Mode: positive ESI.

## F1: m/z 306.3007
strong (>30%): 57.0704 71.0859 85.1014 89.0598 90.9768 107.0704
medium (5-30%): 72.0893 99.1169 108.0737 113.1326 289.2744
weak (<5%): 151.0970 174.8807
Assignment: C17H40NO3+; most likely C17H36O3 as [M+NH4]+. No structure assigned. RT = 363 s.
Fragment ions: 57.0704 C4H9+ | 71.0859 C5H11+ | 85.1014 C6H13+ | 99.1169 C7H15+ | 107.0704 C4H11O3+ | 113.1326 C8H17+ | 289.2744 C17H37O3+
Structure candidates for C17H36O3 [M+NH4]+, most likely first: 2-(2-tridecoxyethoxy)ethanol, CCCCCCCCCCCCCOCCOCCO (0.16) | other (0.84)

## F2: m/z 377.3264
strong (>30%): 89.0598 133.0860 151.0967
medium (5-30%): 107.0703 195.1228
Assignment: C21H45O5+; most likely C21H44O5 as [M+H]+. No structure assigned. Likely class: Organooxygen compounds. RT = 366 s.
Fragment ions: 107.0703 C4H11O3+ | 151.0967 C6H15O4+ | 195.1228 C8H19O5+
Structure candidates for C21H44O5 [M+H]+, most likely first: 2-[2-[2-(2-tridecoxyethoxy)ethoxy]ethoxy]ethanol, CCCCCCCCCCCCCOCCOCCOCCOCCO (0.46) | 2-[2-[2-[2-(11-methyldodecoxy)ethoxy]ethoxy]ethoxy]ethanol, CC(C)CCCCCCCCCCOCCOCCOCCOCCO (0.03) | other (0.51)

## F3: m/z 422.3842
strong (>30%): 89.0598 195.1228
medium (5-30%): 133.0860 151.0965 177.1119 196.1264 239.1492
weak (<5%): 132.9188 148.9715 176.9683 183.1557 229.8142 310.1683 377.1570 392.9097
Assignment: C23H52NO5+; most likely C23H48O5 as [M+NH4]+. No structure assigned. RT = 366 s.
Fragment ions: 151.0965 C6H15O4+ | 195.1228 C8H19O5+
Structure candidates for C23H48O5 [M+NH4]+, most likely first: 2-[2-[2-(2-pentadecoxyethoxy)ethoxy]ethoxy]ethanol, CCCCCCCCCCCCCCCOCCOCCOCCOCCO (0.48) | other (0.52)

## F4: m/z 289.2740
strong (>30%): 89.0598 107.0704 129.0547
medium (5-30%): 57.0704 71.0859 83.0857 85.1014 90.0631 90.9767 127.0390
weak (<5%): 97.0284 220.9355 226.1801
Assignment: C17H37O3+; most likely C17H36O3 as [M+H]+. No structure assigned. RT = 368 s.
Fragment ions: 57.0704 C4H9+ | 71.0859 C5H11+ | 83.0857 C6H11+ | 85.1014 C6H13+ | 107.0704 C4H11O3+
Structure candidates for C17H36O3 [M+H]+, most likely first: 2-(2-tridecoxyethoxy)ethanol, CCCCCCCCCCCCCOCCOCCO (0.41) | 2-[2-(11-methyldodecoxy)ethoxy]ethanol, CC(C)CCCCCCCCCCOCCOCCO (0.04) | other (0.55)

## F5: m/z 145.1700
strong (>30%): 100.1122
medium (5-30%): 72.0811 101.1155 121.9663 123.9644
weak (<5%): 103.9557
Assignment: C8H21N2+; most likely C8H20N2 as [M+H]+. No structure assigned. Likely class: Organonitrogen compounds. RT = 369 s.
Fragment ions: 72.0811 C4H10N+ | 100.1122 C6H14N+
Structure candidates for C8H20N2 [M+H]+, most likely first: N,N'-diethylbutane-1,4-diamine, CCNCCCCNCC (0.32) | other (0.68)

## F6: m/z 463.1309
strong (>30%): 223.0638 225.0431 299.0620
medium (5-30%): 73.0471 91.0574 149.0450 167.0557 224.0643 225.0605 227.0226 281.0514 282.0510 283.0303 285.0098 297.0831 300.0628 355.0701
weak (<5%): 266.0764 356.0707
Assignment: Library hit: N1(c2ccc(OC(F)(F)F)cc2)CC(C)N(S(=O)(=O)c2cccc3c2CC(C(=O)O)C3)C(C)C1; C23H25F3N2O5S; [M+H-2H2O]+. RT = 371 s.
Fragment ions: 91.0574 C4H11S+ | 299.0620 C16H9F2N2O2+ | 355.0701 C19H10F3N2O2+

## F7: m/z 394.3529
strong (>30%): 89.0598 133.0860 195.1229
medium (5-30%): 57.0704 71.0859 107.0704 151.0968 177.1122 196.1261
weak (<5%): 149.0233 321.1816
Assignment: C21H48NO5+; most likely C21H44O5 as [M+NH4]+. No structure assigned. Likely class: Organooxygen compounds. RT = 374 s.
Fragment ions: 57.0704 C4H9+ | 71.0859 C5H11+ | 107.0704 C4H11O3+ | 151.0968 C6H15O4+ | 195.1229 C8H19O5+
Structure candidates for C21H44O5 [M+NH4]+, most likely first: 2-[2-[2-(2-tridecoxyethoxy)ethoxy]ethoxy]ethanol, CCCCCCCCCCCCCOCCOCCOCCOCCO (0.13) | 2-[2-[2-(2-tridecan-7-yloxyethoxy)ethoxy]ethoxy]ethanol, CCCCCCC(CCCCCC)OCCOCCOCCOCCO (0.06) | CCCCCCCCCCCC(C)OCCOCCOCCOCCO (in silico) (0.04) | other (0.77)

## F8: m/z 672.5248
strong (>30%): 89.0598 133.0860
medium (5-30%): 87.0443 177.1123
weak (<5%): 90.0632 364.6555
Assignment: C34H74NO11+; most likely C34H70O11 as [M+NH4]+. No structure assigned. Likely class: Organooxygen compounds. RT = 375 s.
Fragment ions: 87.0443 C4H7O2+ | 89.0598 C4H9O2+ | 133.0860 C6H13O3+ | 177.1123 C8H17O4+
Structure candidates for C34H70O11 [M+NH4]+, most likely first: CCCCCCCCCCCCCCOCCOCCOCCOCCOCCOCCOCCOCCOCCOCCO (0.28) | CCCCCCCCCCCCC(C)OCCOCCOCCOCCOCCOCCOCCOCCOCCOCCO (in silico) (0.05) | other (0.67)

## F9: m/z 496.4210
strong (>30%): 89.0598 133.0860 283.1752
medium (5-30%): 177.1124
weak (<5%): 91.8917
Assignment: C26H58NO7+; most likely C26H54O7 as [M+NH4]+. No structure assigned. Likely class: Organooxygen compounds. RT = 380 s.
Fragment ions: 283.1752 C12H27O7+
Structure candidates for C26H54O7 [M+NH4]+, most likely first: 3,6,9,12,15,18-Hexaoxadotriacontan-1-ol, CCCCCCCCCCCCCCOCCOCCOCCOCCOCCOCCO (0.30) | CCCCCCCCCCCCC(C)OCCOCCOCCOCCOCCOCCO (in silico) (0.07) | other (0.63)

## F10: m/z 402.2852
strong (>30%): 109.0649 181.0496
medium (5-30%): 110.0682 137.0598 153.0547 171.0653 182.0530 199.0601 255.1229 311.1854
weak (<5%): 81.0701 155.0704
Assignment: C21H40NO6+; most likely C21H36O6 as [M+NH4]+. No structure assigned. RT = 382 s.
Fragment ions: 81.0701 C6H9+ | 109.0649 C7H9O+ | 137.0598 C8H9O2+ | 153.0547 C8H9O3+ | 155.0704 C8H11O3+ | 171.0653 C8H11O4+ | 181.0496 C9H9O4+ | 199.0601 C9H11O5+
Structure candidates for C21H36O6 [M+NH4]+, most likely first: tributyl cyclohexane-1,2,4-tricarboxylate, CCCCOC(=O)C1CCC(C(=O)OCCCC)C(C(=O)OCCCC)C1 (0.22) | tributyl cyclohexane-1,2,3-tricarboxylate, CCCCOC(=O)C1CCCC(C(=O)OCCCC)C1C(=O)OCCCC (0.13) | tributyl cyclohexane-1,3,5-tricarboxylate, CCCCOC(=O)C1CC(C(=O)OCCCC)CC(C(=O)OCCCC)C1 (0.11) | tris(2-methylpropyl) cyclohexane-1,2,3-tricarboxylate, CC(C)COC(=O)C1CCCC(C(=O)OCC(C)C)C1C(=O)OCC(C)C (0.09) | tris(2-methylpropyl) cyclohexane-1,3,5-tricarboxylate, CC(C)COC(=O)C1CC(C(=O)OCC(C)C)CC(C(=O)OCC(C)C)C1 (0.07) | other (0.38)

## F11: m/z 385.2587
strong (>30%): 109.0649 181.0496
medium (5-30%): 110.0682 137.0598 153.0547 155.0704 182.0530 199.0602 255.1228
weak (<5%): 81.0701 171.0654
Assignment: C21H37O6+; most likely C21H36O6 as [M+H]+. No structure assigned. RT = 382 s.
Fragment ions: 81.0701 C6H9+ | 109.0649 C7H9O+ | 137.0598 C8H9O2+ | 153.0547 C8H9O3+ | 155.0704 C8H11O3+ | 171.0654 C8H11O4+ | 181.0496 C9H9O4+ | 199.0602 C9H11O5+ | 255.1228 C13H19O5+
Structure candidates for C21H36O6 [M+H]+, most likely first: tributyl cyclohexane-1,2,3-tricarboxylate, CCCCOC(=O)C1CCCC(C(=O)OCCCC)C1C(=O)OCCCC (0.22) | tributyl cyclohexane-1,2,4-tricarboxylate, CCCCOC(=O)C1CCC(C(=O)OCCCC)C(C(=O)OCCCC)C1 (0.15) | tris(2-methylpropyl) cyclohexane-1,2,3-tricarboxylate, CC(C)COC(=O)C1CCCC(C(=O)OCC(C)C)C1C(=O)OCC(C)C (0.09) | tributyl cyclohexane-1,3,5-tricarboxylate, CCCCOC(=O)C1CC(C(=O)OCCCC)CC(C(=O)OCCCC)C1 (0.06) | tris(2-methylpropyl) cyclohexane-1,2,4-tricarboxylate, CC(C)COC(=O)C1CCC(C(=O)OCC(C)C)C(C(=O)OCC(C)C)C1 (0.06) | other (0.42)

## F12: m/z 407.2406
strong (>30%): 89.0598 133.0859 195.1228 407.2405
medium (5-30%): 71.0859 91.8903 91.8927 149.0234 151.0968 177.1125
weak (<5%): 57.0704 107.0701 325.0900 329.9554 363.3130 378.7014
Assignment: C21H36NaO6+; most likely C21H36O6 as [M+Na]+. No structure assigned. Another ion of the same compound would help confirm this. RT = 383 s.
Fragment ions: 57.0704 C4H9+ | 71.0859 C5H11+ | 107.0701 C4H11O3+ | 149.0234 C8H5O3+ | 151.0968 C6H15O4+ | 195.1228 C8H19O5+ | 407.2405 precursor

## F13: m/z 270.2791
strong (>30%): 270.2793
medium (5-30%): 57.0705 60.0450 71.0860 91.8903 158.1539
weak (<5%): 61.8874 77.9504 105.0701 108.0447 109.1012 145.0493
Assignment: C17H36NO+; most likely C17H35NO as [M+H]+. No structure assigned. RT = 387 s.
Fragment ions: 57.0705 C4H9+ | 60.0450 C2H6NO+ | 71.0860 C5H11+ | 109.1012 C8H13+ | 158.1539 C9H20NO+ | 270.2793 precursor
Structure candidates for C17H35NO [M+H]+, most likely first: Capsi-amide, CC(=O)NCCCCCCCCCCCCC(C)C (0.16) | N-pentadecylacetamide, CCCCCCCCCCCCCCCNC(C)=O (0.05) | N-heptyl-N-octylacetamide, CCCCCCCCN(CCCCCCC)C(C)=O (0.04) | other (0.75)

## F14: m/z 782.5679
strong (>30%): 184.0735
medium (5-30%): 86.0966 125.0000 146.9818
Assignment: Composition C42H82NNaO8P+; not identified further. Likely class: Glycerophospholipids. RT = 388 s.
Fragment ions: 86.0966 C5H12N+ | 146.9818 C2H5NaO4P+

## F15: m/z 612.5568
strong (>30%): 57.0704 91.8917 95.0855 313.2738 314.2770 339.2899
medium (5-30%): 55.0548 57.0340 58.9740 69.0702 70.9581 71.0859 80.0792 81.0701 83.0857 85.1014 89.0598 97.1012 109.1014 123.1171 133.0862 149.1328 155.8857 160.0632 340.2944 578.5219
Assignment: C37H74NO5+; most likely C37H70O5 as [M+NH4]+. No structure assigned. Likely class: Glycerolipids. RT = 390 s.
Fragment ions: 55.0548 C4H7+ | 57.0340 C3H5O+ | 57.0704 C4H9+ | 69.0702 C5H9+ | 71.0859 C5H11+ | 81.0701 C6H9+ | 83.0857 C6H11+ | 85.1014 C6H13+ | 95.0855 C7H11+ | 97.1012 C7H13+ | 109.1014 C8H13+ | 123.1171 C9H15+ | 149.1328 C11H17+ | 313.2738 C19H37O3+ | 339.2899 C21H39O3+

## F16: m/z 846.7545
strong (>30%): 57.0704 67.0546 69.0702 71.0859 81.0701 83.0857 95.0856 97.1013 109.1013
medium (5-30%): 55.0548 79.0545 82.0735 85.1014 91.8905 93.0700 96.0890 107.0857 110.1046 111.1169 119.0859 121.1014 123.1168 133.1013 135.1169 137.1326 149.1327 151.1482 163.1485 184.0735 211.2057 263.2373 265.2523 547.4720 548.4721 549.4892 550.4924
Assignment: C53H100NO6+; most likely C53H96O6 as [M+NH4]+. No structure assigned. Likely class: Glycerolipids. RT = 409 s.
Fragment ions: 55.0548 C4H7+ | 57.0704 C4H9+ | 67.0546 C5H7+ | 69.0702 C5H9+ | 71.0859 C5H11+ | 79.0545 C6H7+ | 81.0701 C6H9+ | 83.0857 C6H11+ | 85.1014 C6H13+ | 93.0700 C7H9+ | 95.0856 C7H11+ | 97.1013 C7H13+ | 107.0857 C8H11+ | 109.1013 C8H13+ | 111.1169 C8H15+ | 119.0859 C9H11+ | 121.1014 C9H13+ | 123.1168 C9H15+ | 133.1013 C10H13+ | 135.1169 C10H15+ | 137.1326 C10H17+ | 149.1327 C11H17+ | 151.1482 C11H19+ | 163.1485 C12H19+ | 211.2057 C14H27O+ | 263.2373 C18H31O+ | 265.2523 C18H33O+ | 547.4720 C35H63O4+ | 549.4892 C35H65O4+

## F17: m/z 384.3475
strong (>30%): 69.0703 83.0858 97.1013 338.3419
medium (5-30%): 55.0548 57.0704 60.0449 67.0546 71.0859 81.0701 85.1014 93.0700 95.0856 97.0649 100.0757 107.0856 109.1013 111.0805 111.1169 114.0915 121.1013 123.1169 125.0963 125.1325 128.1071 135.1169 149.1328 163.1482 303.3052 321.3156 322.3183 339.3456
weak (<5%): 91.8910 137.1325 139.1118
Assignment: C23H46NO3+; most likely C23H45NO3 as [M+H]+. No structure assigned. RT = 409 s.
Fragment ions: 55.0548 C4H7+ | 57.0704 C4H9+ | 60.0449 C2H6NO+ | 67.0546 C5H7+ | 69.0703 C5H9+ | 71.0859 C5H11+ | 81.0701 C6H9+ | 83.0858 C6H11+ | 85.1014 C6H13+ | 93.0700 C7H9+ | 95.0856 C7H11+ | 97.0649 C6H9O+ | 97.1013 C7H13+ | 100.0757 C5H10NO+ | 107.0856 C8H11+ | 109.1013 C8H13+ | 111.0805 C7H11O+ | 111.1169 C8H15+ | 114.0915 C6H12NO+ | 121.1013 C9H13+ | 123.1169 C9H15+ | 125.0963 C8H13O+ | 125.1325 C9H17+ | 128.1071 C7H14NO+ | 135.1169 C10H15+ | 137.1325 C10H17+ | 139.1118 C9H15O+ | 149.1328 C11H17+ | 163.1482 C12H19+ | 303.3052 C22H39+ | 321.3156 C22H41O+ | 338.3419 C22H44NO+

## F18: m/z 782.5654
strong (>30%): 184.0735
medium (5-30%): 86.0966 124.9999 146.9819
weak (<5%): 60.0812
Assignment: Composition C42H82NNaO8P+; not identified further. RT = 411 s.
Fragment ions: 60.0812 C3H10N+ | 86.0966 C5H12N+ | 146.9819 C2H5NaO4P+

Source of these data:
Source: Homo sapiens
Mass spectrometer: Q Exactive
Material: human milk
